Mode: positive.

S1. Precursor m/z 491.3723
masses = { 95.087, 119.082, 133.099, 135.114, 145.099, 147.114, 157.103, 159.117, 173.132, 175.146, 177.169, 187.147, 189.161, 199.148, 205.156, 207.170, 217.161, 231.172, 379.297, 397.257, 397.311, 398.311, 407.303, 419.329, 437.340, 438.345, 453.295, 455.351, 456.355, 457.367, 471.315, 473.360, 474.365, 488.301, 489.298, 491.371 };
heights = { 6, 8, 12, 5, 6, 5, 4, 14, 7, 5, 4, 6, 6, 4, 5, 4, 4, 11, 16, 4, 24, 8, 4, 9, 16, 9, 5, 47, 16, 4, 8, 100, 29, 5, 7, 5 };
annotation = ["", "", "", "", "C11H13+", "", "", "", "C13H17+", "C13H19+", "", "C14H19+", "", "C15H19+", "", "", "", "C16H23O+", "C27H39O+", "", "", "", "", "C30H43O+", "C30H45O2+", "", "", "C30H47O3+", "", "", "", "C30H49O4+", "", "", "", "precursor"]
Which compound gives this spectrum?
The ion is C30H51O5+. Estimated probability 1.00. Retention 5.7 min.

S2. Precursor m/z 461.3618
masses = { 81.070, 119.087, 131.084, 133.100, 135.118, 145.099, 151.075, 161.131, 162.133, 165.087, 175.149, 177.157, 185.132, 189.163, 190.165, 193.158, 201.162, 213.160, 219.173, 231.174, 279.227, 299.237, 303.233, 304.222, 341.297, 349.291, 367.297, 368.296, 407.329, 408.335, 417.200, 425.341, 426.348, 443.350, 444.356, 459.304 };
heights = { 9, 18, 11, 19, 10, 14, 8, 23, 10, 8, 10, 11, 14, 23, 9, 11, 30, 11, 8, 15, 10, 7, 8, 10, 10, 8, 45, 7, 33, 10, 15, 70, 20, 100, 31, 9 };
annotation = ["C6H9+", "", "C10H11+", "C10H13+", "", "C11H13+", "C9H11O2+", "C12H17+", "", "", "", "", "C14H17+", "C14H21+", "", "C13H21O+", "C15H21+", "", "C15H23O+", "", "", "", "", "", "", "", "C26H39O+", "", "C29H43O+", "", "", "C29H45O2+", "C29H46O2+•", "C29H47O3+", "", ""]
Best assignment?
The ion is C29H49O4+. Estimated probability 1.00. Retention 6.7 min.

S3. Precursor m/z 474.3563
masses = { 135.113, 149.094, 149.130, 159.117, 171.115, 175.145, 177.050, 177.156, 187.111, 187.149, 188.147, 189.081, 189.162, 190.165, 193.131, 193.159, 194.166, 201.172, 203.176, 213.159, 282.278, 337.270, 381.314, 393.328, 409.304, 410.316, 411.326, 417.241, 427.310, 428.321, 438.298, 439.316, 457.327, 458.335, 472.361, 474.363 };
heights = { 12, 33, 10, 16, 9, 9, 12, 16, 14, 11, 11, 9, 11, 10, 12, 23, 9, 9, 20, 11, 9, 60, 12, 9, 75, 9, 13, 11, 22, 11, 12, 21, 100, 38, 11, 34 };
annotation = ["", "C10H13O+", "", "", "C13H15+", "", "", "", "C13H15O+", "", "", "", "C14H21+", "", "", "", "", "", "", "", "C18H36NO+", "C21H37O3+", "C27H41O+", "", "", "", "C28H43O2+", "", "", "", "", "C29H43O3+", "C29H45O4+", "C29H46O4+•", "", ""]
Identity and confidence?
The ion is C29H48NO4+. Estimated probability 0.96. Retention 7.3 min.

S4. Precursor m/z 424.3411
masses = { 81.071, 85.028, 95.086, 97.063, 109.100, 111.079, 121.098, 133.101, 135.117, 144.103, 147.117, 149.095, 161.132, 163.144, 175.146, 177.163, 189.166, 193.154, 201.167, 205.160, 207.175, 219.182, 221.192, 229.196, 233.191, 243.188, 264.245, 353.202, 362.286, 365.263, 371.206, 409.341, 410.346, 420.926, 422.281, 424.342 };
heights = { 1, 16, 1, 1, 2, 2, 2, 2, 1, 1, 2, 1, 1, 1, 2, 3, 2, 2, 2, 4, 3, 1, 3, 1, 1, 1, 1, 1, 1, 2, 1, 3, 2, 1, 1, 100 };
annotation = ["", "C4H5O2+", "", "C6H9O+", "C8H13+", "C7H11O+", "", "", "", "", "", "C10H13O+", "C12H17+", "", "C13H19+", "C13H21+", "", "", "", "", "", "", "", "", "", "", "", "", "", "", "", "", "", "", "", "precursor"]
Identity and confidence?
Fragments are those of a acylcarnitine. Mass fits CAR 18:2, C25H45NO4, as [M+H]+. The chain is known only by its carbons and double bonds. Retention 7.6 min.

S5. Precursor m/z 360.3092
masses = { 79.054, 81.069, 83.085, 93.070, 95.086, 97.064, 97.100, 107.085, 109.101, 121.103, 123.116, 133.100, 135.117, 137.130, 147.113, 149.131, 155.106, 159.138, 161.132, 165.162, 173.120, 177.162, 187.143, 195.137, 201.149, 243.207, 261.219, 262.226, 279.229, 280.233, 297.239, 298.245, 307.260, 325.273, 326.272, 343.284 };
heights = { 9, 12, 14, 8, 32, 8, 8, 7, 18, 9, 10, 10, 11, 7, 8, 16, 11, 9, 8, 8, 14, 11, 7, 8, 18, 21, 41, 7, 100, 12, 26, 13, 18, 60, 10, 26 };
annotation = ["C6H7+", "C6H9+", "C6H11+", "C7H9+", "C7H11+", "C6H9O+", "C7H13+", "C8H11+", "C8H13+", "", "C9H15+", "C10H13+", "", "", "", "C11H17+", "C9H15O2+", "", "C12H17+", "C12H21+", "", "", "", "C12H19O2+", "", "", "C18H29O+", "", "C18H31O2+", "", "C18H33O3+", "", "C20H35O2+", "C20H37O3+", "", "C20H39O4+"]
Which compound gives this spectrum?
Likely formula C20H38O4 ([M+NH4]+, ion C20H42NO4+). Estimated probability 0.91. Retention 7.9 min.

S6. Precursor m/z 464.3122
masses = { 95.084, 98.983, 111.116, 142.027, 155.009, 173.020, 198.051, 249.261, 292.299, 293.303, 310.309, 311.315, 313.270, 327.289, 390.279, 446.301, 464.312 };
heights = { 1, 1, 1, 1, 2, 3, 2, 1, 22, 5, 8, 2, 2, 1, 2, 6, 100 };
annotation = ["", "", "", "", "C3H8O5P+", "C3H10O6P+", "C5H13NO5P+", "", "C20H38N+", "", "C20H40NO+", "", "", "", "", "C23H45NO5P+", "precursor"]
Best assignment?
[M+H]+ of C23H46NO6P. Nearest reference: LPE O-18:2; the fit is partial. The chain is known only by its carbons and double bonds. Compound class: ether lysophosphatidylethanolamine. Retention 8.0 min.

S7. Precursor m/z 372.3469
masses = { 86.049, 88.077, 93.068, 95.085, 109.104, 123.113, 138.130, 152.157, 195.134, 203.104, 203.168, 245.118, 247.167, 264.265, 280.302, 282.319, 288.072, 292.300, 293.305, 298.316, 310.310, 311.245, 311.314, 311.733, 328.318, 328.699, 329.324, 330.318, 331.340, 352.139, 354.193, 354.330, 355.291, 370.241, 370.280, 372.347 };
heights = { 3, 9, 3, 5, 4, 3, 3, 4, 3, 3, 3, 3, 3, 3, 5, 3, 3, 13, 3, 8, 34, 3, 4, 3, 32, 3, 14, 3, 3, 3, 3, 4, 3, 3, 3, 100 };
annotation = ["", "", "", "C7H11+", "", "", "", "", "", "", "", "", "", "", "", "", "", "", "", "", "C20H40NO+", "", "", "", "C20H42NO2+", "", "", "", "", "", "", "", "", "", "", "precursor"]
What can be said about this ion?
The ion is C22H46NO3+. Estimated probability 0.98. Retention 8.2 min.

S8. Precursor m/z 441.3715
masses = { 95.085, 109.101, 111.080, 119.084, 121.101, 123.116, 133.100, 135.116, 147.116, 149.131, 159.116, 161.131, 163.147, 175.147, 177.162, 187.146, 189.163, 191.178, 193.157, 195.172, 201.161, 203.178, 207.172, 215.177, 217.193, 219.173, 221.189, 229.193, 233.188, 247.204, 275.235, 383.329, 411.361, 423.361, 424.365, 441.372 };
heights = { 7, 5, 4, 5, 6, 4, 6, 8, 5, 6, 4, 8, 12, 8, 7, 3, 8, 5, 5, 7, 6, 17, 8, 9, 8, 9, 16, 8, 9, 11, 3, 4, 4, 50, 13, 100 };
annotation = ["C7H11+", "C8H13+", "C7H11O+", "C9H11+", "C9H13+", "C9H15+", "C10H13+", "C10H15+", "C11H15+", "C11H17+", "C12H15+", "C12H17+", "C12H19+", "C13H19+", "C13H21+", "C14H19+", "C14H21+", "C14H23+", "", "", "C15H21+", "C15H23+", "", "C16H23+", "C16H25+", "C15H23O+", "C15H25O+", "C17H25+", "C16H25O+", "C17H27O+", "", "", "", "C30H47O+", "", "precursor"]
What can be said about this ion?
[M+H]+ of C30H48O2. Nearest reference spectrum Soyaspongenol C, C12CC=C3C4CC(C)(C)C=CC4(C)CCC3(C)C1(C)CCC1C(C)(CO)C(O)CCC12C; the fit is partial, so an isomer is as likely. Retention 8.6 min.

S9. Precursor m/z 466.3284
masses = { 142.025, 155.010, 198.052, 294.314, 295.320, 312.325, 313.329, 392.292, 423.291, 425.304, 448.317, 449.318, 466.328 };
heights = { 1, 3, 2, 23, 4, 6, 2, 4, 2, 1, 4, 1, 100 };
annotation = ["C2H9NO4P+", "C3H8O5P+", "C5H13NO5P+", "C20H40N+", "", "C20H42NO+", "", "C20H43NO4P+", "", "", "C23H47NO5P+", "", "precursor"]
Identity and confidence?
Likely formula C23H48NO6P ([M+H]+, ion C23H49NO6P+). Class: Glycerophospholipids. Estimated probability 0.95. Retention 8.7 min.

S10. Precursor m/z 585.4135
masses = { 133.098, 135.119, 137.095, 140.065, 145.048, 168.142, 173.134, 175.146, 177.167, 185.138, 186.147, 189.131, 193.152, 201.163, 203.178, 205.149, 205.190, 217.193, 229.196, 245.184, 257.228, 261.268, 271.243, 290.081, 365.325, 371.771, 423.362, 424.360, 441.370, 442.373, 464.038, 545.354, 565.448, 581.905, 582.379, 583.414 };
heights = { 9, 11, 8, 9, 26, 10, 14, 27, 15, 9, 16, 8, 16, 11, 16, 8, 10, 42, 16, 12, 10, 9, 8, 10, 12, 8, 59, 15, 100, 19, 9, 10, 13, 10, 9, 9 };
annotation = ["", "", "C9H13O+", "", "C6H9O4+", "", "", "C13H19+", "", "", "", "", "", "C15H21+", "C15H23+", "", "", "C16H25+", "", "", "", "", "", "", "", "", "C30H47O+", "", "C30H49O2+", "", "", "", "", "", "", ""]
What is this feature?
The ion is C36H57O6+. Estimated probability 0.91. Retention 9.4 min.

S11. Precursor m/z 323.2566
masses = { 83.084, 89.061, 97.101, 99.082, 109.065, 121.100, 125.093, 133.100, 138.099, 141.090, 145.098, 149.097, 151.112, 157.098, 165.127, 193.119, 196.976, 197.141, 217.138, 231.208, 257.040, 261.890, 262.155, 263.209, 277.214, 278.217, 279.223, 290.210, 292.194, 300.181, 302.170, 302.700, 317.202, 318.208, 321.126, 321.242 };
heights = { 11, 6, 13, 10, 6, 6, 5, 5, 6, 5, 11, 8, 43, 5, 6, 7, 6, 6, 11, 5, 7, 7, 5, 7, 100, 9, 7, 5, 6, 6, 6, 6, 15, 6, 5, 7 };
annotation = ["", "", "C7H13+", "", "C7H9O+", "C9H13+", "", "C10H13+", "", "C8H13O2+", "", "", "C10H15O+", "", "C11H17O+", "", "", "", "", "C17H27+", "", "", "", "", "C18H29O2+", "", "", "", "", "", "", "", "", "", "", ""]
What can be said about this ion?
The ion is C20H35O3+. Estimated probability 0.97. Retention 9.8 min.
Chance of each structure for C20H34O3 [M+H]+: ethyl 9-(5-butyl-3-methylfuran-2-yl)nonanoate, CCCCc1cc(C)c(CCCCCCCCC(=O)OCC)o1, p=0.20; ethyl (8Z)-17-oxocycloheptadec-8-ene-1-carboxylate, CCOC(=O)C1CCCCCCC=CCCCCCCCC1=O, p=0.05; not listed, p=0.75

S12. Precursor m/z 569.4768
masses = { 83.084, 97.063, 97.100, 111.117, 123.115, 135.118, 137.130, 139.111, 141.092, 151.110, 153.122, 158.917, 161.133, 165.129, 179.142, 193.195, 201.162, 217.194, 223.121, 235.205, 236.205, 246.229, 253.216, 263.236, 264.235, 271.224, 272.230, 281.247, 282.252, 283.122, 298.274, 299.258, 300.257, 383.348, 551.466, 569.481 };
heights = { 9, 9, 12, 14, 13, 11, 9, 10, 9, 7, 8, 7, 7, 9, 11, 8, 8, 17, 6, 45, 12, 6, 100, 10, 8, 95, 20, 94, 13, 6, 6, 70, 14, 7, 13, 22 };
annotation = ["C6H11+", "", "C7H13+", "", "C9H15+", "", "", "C9H15O+", "", "", "", "", "", "", "C12H19O+", "", "C15H21+", "C16H25+", "", "C16H27O+", "", "", "C16H29O2+", "C18H31O+", "", "C16H31O3+", "", "C18H33O2+", "", "", "", "C18H35O3+", "", "C24H47O3+", "C34H63O5+", ""]
Identity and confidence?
Best ion formula, uncertain: C34H65O6+. Estimated probability 0.69. Retention 10.2 min.

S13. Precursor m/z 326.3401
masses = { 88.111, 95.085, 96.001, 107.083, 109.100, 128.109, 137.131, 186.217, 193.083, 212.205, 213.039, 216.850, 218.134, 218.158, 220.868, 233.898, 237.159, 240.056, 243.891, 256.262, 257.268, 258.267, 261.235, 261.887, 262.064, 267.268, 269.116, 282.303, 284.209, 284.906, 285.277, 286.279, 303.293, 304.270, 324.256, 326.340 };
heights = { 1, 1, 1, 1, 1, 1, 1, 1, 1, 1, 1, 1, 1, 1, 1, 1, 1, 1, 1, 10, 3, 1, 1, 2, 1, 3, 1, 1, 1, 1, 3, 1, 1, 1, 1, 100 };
annotation = ["C5H14N+", "C7H11+", "", "", "C8H13+", "", "", "", "", "", "", "", "", "", "", "", "", "", "", "C16H34NO+", "", "", "", "", "", "C18H35O+", "", "", "", "", "", "", "", "", "", "precursor"]
What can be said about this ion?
The ion is C21H44NO+. Estimated probability 0.96. Retention 11.3 min.

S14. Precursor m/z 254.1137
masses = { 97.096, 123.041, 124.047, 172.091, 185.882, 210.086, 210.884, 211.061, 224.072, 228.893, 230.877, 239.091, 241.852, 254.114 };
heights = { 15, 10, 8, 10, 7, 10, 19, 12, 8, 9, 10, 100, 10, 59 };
annotation = ["", "C5H8NaO2+", "", "", "", "", "", "", "", "", "", "C13H14NNaO2+•", "", "precursor"]
Best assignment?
The ion is C14H17NNaO2+. Another ion of the same compound would help confirm this. Estimated probability 0.94. Retention 12.4 min.

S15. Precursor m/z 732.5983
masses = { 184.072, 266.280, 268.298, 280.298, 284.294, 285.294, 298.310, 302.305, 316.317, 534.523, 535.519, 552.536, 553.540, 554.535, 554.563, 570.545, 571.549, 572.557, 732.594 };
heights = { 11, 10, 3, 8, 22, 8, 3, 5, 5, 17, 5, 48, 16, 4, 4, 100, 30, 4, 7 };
annotation = ["C9H12O4+•", "", "", "C19H38N+", "C18H38NO+", "", "", "", "", "C35H68NO2+", "C39H67+", "", "", "", "C39H72N+", "C35H72NO4+", "", "", "precursor"]
What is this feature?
Likely formula C41H81NO9 ([M+H]+, ion C41H82NO9+). Class: Sphingolipids. Estimated probability 0.97. Retention 12.4 min.

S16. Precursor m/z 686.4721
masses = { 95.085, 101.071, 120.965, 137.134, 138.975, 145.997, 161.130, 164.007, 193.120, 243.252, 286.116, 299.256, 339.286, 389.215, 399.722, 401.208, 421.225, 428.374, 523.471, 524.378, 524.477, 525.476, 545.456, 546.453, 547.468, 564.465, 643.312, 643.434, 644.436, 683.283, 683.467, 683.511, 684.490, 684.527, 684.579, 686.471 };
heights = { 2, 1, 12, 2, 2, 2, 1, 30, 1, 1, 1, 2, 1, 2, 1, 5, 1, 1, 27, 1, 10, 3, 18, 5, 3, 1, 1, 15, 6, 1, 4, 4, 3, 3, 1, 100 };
annotation = ["C7H11+", "", "", "", "", "C2H6NNaO3P+", "", "C2H8NNaO4P+", "C10H18NaO2+", "", "", "C18H35O3+", "", "", "", "", "", "", "C33H63O4+", "C28H56NNaO4P+", "", "", "", "", "C33H64NaO4+", "", "", "", "", "", "", "", "", "", "", "precursor"]
What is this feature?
Likely formula C35H70NO8P ([M+Na]+, ion C35H70NNaO8P+). Class: Glycerophospholipids. Estimated probability 0.95. Retention 12.6 min.

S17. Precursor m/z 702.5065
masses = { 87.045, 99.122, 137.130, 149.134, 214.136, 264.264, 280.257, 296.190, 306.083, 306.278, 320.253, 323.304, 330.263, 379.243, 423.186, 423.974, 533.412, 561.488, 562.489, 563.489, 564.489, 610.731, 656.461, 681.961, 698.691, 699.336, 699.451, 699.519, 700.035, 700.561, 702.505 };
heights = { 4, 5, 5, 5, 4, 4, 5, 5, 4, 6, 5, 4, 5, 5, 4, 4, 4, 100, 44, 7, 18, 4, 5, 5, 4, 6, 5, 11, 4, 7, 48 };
annotation = ["", "", "", "", "", "", "", "", "", "C20H36NO+", "", "", "C18H36NO4+", "", "", "", "", "", "", "", "", "", "C36H67NO7P+", "", "", "", "", "", "", "", "precursor"]
What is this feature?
Level 3: PE 33:2 | C38H72NO8P | [M+H]+. Sum composition; the individual chains are not resolved. Retention 12.7 min.

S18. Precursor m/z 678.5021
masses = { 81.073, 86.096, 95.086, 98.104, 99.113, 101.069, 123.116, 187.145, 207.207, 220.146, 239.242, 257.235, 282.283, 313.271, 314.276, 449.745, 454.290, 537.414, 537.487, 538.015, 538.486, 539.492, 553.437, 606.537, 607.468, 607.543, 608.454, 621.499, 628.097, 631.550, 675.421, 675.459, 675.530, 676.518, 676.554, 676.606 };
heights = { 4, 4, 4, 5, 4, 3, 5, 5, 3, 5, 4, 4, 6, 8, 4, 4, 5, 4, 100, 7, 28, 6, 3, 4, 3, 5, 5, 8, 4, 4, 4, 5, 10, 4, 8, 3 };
annotation = ["", "", "", "", "", "", "C9H15+", "", "", "", "", "", "", "C19H37O3+", "", "", "C21H45NO7P+", "", "C34H65O4+", "", "", "", "", "", "", "", "", "", "", "", "", "", "", "", "", ""]
What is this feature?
Level 3: PE 31:0 | C36H72NO8P | [M+H]+. Only the total of carbons and double bonds is known. Retention 14.0 min.

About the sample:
Species: Mus musculus
MS platform: maXis
Study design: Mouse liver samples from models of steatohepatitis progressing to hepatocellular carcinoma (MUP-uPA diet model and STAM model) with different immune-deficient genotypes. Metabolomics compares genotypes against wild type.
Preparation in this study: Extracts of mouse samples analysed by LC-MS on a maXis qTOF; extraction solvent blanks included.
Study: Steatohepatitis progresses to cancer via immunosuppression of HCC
Keywords: HCC, NAFLD, NASH
